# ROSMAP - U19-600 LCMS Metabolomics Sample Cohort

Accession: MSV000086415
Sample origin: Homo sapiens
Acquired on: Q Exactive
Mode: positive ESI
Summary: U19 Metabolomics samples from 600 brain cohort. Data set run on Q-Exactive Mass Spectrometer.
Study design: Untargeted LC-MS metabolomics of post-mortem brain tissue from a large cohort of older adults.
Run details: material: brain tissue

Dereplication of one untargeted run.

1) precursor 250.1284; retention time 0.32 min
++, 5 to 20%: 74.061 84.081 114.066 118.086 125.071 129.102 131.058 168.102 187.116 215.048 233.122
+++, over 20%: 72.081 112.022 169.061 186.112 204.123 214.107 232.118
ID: C10H20NO6+; most likely C10H19NO6 as [M+H]+. No structure assigned.
Peak assignments: 72.081 = C4H10N+; 74.061 = C3H8NO+; 84.081 = C5H10N+; 118.086 = C5H12NO2+; 168.102 = C9H14NO2+ (CH6O4 lost); 186.112 = C9H16NO3+ (CH2O2 + H2O lost); 204.123 = C9H18NO4+ (CH2O2 lost); 214.107 = C10H16NO4+ (2 H2O lost); 232.118 = C10H18NO5+ (H2O lost)
Candidates for C10H19NO6 [M+H]+, with the chance of each: CC(C)C(NCC(=O)C(O)C(O)CO)C(=O)O (0.23); CC(C)C(NCC1(O)OCC(O)C1O)C(=O)O (in silico) (0.04); O=C(O)C1CCCN1CC(O)C(O)C(O)CO (0.04); other (0.69)

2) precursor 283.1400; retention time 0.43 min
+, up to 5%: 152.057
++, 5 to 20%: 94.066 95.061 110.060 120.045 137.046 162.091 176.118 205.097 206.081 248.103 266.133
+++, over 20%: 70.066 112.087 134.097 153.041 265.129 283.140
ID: C12H19N4O4+; most likely C12H18N4O4 as [M+H]+. No structure assigned.
Peak assignments: 70.066 = C4H8N+; 94.066 = C6H8N+; 95.061 = C5H7N2+; 110.060 = C6H8NO+; 112.087 = C5H10N3+; 120.045 = C7H6NO+; 134.097 = C9H12N+; 137.046 = C5H5N4O+; 153.041 = C5H5N4O2+; 162.091 = C10H12NO+; 176.118 = C10H14N3+; 205.097 = C11H13N2O2+ (CH6N2O2 lost); 206.081 = C11H12NO3+ (CH7N3O lost); 248.103 = C12H14N3O3+ (H2O + NH3 lost); 265.129 = C12H17N4O3+ (H2O lost); 283.140 = C12H19N4O4+ (precursor)
Candidates for C12H18N4O4 [M+H]+, with the chance of each: N=C(N)NCCCC(C(=O)O)n1c(C=O)ccc1CO (in silico) (0.13); NC(N)=NCCCC(N=Cc1ccc(CO)o1)C(=O)O (0.09); other (0.78)

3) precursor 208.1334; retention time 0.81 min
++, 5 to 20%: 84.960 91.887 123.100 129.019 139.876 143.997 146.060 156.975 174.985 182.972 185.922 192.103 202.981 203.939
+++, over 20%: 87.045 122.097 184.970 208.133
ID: The ion is C12H18NO2+.
Peak assignments: 87.045 = C4H7O2+; 122.097 = C8H12N+ (C4H6O2 lost); 146.060 = C9H8NO+ (C3H10O lost); 192.103 = C11H14NO2+ (CH4 lost); 208.133 = C12H18NO2+ (precursor)
Candidates for C12H18NO2 [M]+, with the chance of each: 4-(2,4,6-trimethylpyridin-1-ium-1-yl)butanoic acid, Cc1cc(C)[n+](CCCC(=O)O)c(C)c1 (0.44); other (0.56)

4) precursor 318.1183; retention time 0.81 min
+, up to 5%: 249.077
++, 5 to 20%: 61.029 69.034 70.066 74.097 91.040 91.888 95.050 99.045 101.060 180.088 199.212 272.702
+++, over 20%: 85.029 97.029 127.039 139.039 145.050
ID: The ion is C13H20NO8+. Class: Organooxygen compounds.
Peak assignments: 61.029 = C2H5O2+; 69.034 = C4H5O+; 85.029 = C4H5O2+; 91.040 = C3H7O3+; 95.050 = C6H7O+; 97.029 = C5H5O2+; 99.045 = C5H7O2+; 101.060 = C5H9O2+; 127.039 = C6H7O3+; 139.039 = C7H7O3+; 145.050 = C6H9O4+; 180.088 = C6H14NO5+

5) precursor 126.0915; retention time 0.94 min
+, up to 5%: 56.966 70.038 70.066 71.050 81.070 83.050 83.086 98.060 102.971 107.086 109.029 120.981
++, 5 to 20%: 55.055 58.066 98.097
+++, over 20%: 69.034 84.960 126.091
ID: The ion is C7H12NO+.
Peak assignments: 55.055 = C4H7+ (C3H5NO lost); 58.066 = C3H8N+ (C4H4O lost); 69.034 = C4H5O+ (C3H7N lost); 81.070 = C6H9+ (CH3NO lost); 83.050 = C5H7O+ (C2H5N lost); 83.086 = C6H11+ (HNCO lost); 98.060 = C5H8NO+ (C2H4 lost); 98.097 = C6H12N+ (CO lost); 126.091 = C7H12NO+ (precursor)

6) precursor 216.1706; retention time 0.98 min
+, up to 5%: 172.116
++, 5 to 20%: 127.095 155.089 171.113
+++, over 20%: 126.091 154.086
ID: The ion is C10H22N3O2+.
Peak assignments: 126.091 = C7H12NO+ (C3H10N2O lost); 171.113 = C8H15N2O2+ (C2H7N lost)

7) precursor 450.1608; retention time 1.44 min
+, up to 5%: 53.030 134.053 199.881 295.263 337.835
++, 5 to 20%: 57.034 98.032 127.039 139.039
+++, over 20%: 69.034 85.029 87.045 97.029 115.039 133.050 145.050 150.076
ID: The ion is C18H28NO12+.
Peak assignments: 57.034 = C3H5O+; 69.034 = C4H5O+; 85.029 = C4H5O2+; 87.045 = C4H7O2+; 97.029 = C5H5O2+; 115.039 = C5H7O3+; 127.039 = C6H7O3+; 133.050 = C5H9O4+; 139.039 = C7H7O3+; 145.050 = C6H9O4+; 150.076 = C5H12NO4+

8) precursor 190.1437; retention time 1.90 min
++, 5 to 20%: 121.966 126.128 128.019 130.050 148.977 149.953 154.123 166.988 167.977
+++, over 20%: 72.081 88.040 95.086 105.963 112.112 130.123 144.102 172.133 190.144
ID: C9H20NO3+; most likely C9H19NO3 as [M+H]+. No structure assigned. Class: Carboxylic acids and derivatives.
Peak assignments: 72.081 = C4H10N+; 88.040 = C3H6NO2+; 95.086 = C7H11+ (C2H9NO3 lost); 112.112 = C7H14N+ (C2H6O3 lost); 126.128 = C8H16N+ (CH2O2 + H2O lost); 130.123 = C7H16NO+ (C2H4O2 lost); 144.102 = C7H14NO2+ (C2H6O lost); 154.123 = C9H16NO+ (2 H2O lost); 172.133 = C9H18NO2+ (H2O lost); 190.144 = C9H20NO3+ (precursor)
Candidates for C9H19NO3 [M+H]+, with the chance of each: CCCCCC(O)C(N)CC(=O)O (in silico) (0.13); CCCCC(O)CC(N)CC(=O)O (in silico) (0.04); other (0.83)

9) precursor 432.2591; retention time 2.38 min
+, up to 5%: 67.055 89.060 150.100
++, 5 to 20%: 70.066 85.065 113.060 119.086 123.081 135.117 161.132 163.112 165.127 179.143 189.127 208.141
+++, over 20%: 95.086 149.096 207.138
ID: C21H38NO8+; most likely C21H34O8 as [M+NH4]+. No structure assigned.
Peak assignments: 67.055 = C5H7+; 85.065 = C5H9O+; 89.060 = C4H9O2+; 95.086 = C7H11+; 113.060 = C6H9O2+; 119.086 = C9H11+; 123.081 = C8H11O+; 135.117 = C10H15+; 149.096 = C10H13O+; 161.132 = C12H17+; 163.112 = C11H15O+; 165.127 = C11H17O+; 179.143 = C12H19O+; 189.127 = C13H17O+; 207.138 = C13H19O2+

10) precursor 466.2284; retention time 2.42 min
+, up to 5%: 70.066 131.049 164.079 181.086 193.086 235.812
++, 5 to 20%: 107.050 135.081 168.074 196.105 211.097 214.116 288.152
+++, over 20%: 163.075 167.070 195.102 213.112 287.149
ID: C20H36NO11+; most likely C20H32O11 as [M+NH4]+. No structure assigned.
Peak assignments: 107.050 = C7H7O+; 135.081 = C9H11O+; 163.075 = C10H11O2+; 167.070 = C9H11O3+; 195.102 = C11H15O3+; 211.097 = C11H15O4+; 213.112 = C11H17O4+
Candidates for C20H32O11 [M+NH4]+, with the chance of each: COc1cc(CCCO)cc(OC)c1OC(CO)COC1OC(CO)C(O)C(O)C1O (in silico) (0.14); COc1cc(OC(CO)COC2OC(CO)C(O)C(O)C2O)c(OC)cc1CCCO (0.06); other (0.80)

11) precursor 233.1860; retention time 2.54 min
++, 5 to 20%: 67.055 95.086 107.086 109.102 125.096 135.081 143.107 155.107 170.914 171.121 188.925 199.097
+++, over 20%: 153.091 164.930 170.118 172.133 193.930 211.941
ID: The ion is C11H25N2O3+. This ion alone may not settle the call.
Peak assignments: 67.055 = C5H7+; 95.086 = C7H11+; 107.086 = C8H11+; 109.102 = C8H13+; 125.096 = C8H13O+; 143.107 = C8H15O2+ (C3H10N2O lost); 155.107 = C9H15O2+ (C2H10N2O lost); 170.118 = C9H16NO2+ (C2H9NO lost); 172.133 = C9H18NO2+ (C2H7NO lost)

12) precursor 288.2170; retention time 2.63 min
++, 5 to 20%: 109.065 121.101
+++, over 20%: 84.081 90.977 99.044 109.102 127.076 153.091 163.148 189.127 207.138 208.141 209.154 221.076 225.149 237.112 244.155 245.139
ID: The ion is C15H30NO4+.
Peak assignments: 99.044 = C5H7O2+; 109.065 = C7H9O+; 109.102 = C8H13+; 121.101 = C9H13+; 127.076 = C7H11O2+; 153.091 = C9H13O2+; 163.148 = C12H19+; 189.127 = C13H17O+ (C2H13NO3 lost); 207.138 = C13H19O2+ (C2H11NO2 lost); 209.154 = C13H21O2+ (C2H9NO2 lost); 225.149 = C13H21O3+ (C2H9NO lost); 244.155 = C12H22NO4+ (C3H8 lost)

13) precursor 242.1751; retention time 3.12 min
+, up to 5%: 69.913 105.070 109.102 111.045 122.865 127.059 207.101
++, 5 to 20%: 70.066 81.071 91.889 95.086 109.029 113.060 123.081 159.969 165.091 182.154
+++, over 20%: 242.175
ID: The ion is C13H24NO3+.
Peak assignments: 70.066 = C4H8N+; 81.071 = C6H9+; 95.086 = C7H11+; 105.070 = C8H9+; 109.029 = C6H5O2+; 109.102 = C8H13+; 111.045 = C6H7O2+; 113.060 = C6H9O2+; 123.081 = C8H11O+; 165.091 = C10H13O2+ (C3H11NO lost); 182.154 = C11H20NO+ (C2H4O2 lost); 242.175 = C13H24NO3+ (precursor)

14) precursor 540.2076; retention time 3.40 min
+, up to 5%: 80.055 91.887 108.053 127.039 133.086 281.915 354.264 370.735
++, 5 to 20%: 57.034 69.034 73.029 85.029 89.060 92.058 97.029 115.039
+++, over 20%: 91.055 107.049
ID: C25H34NO12+; most likely C25H30O12 as [M+NH4]+. No structure assigned.
Peak assignments: 57.034 = C3H5O+; 69.034 = C4H5O+; 73.029 = C3H5O2+; 85.029 = C4H5O2+; 89.060 = C4H9O2+; 91.055 = C7H7+; 97.029 = C5H5O2+; 107.049 = C7H7O+; 115.039 = C5H7O3+; 127.039 = C6H7O3+; 133.086 = C6H13O3+

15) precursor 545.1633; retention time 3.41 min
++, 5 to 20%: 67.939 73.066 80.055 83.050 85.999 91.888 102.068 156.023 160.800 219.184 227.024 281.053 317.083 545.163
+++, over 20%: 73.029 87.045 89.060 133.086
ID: C25H30NaO12+; most likely C25H30O12 as [M+Na]+. No structure assigned. This ion alone may not settle the call.
Peak assignments: 73.029 = C3H5O2+; 73.066 = C4H9O+; 83.050 = C5H7O+; 87.045 = C4H7O2+; 89.060 = C4H9O2+; 133.086 = C6H13O3+; 545.163 = C25H30NaO12+ (precursor)

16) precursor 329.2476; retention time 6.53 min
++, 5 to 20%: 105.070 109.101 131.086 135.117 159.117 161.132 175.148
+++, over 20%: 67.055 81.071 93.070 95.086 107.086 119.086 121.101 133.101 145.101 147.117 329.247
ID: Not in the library, but it fragments like FA 20:5 ethyl ester offset by -2.0157 = -H2. So [M+H]+ of C22H32O2. Most simply two fewer hydrogens (one more ring or double bond), position undetermined. The link is tentative.
Peak assignments: 67.055 = C5H7+; 81.071 = C6H9+; 93.070 = C7H9+; 95.086 = C7H11+; 105.070 = C8H9+; 107.086 = C8H11+; 109.101 = C8H13+; 119.086 = C9H11+; 121.101 = C9H13+; 131.086 = C10H11+; 133.101 = C10H13+; 135.117 = C10H15+; 145.101 = C11H13+; 147.117 = C11H15+; 159.117 = C12H15+; 161.132 = C12H17+; 175.148 = C13H19+; 329.247 = C22H33O2+ (precursor)
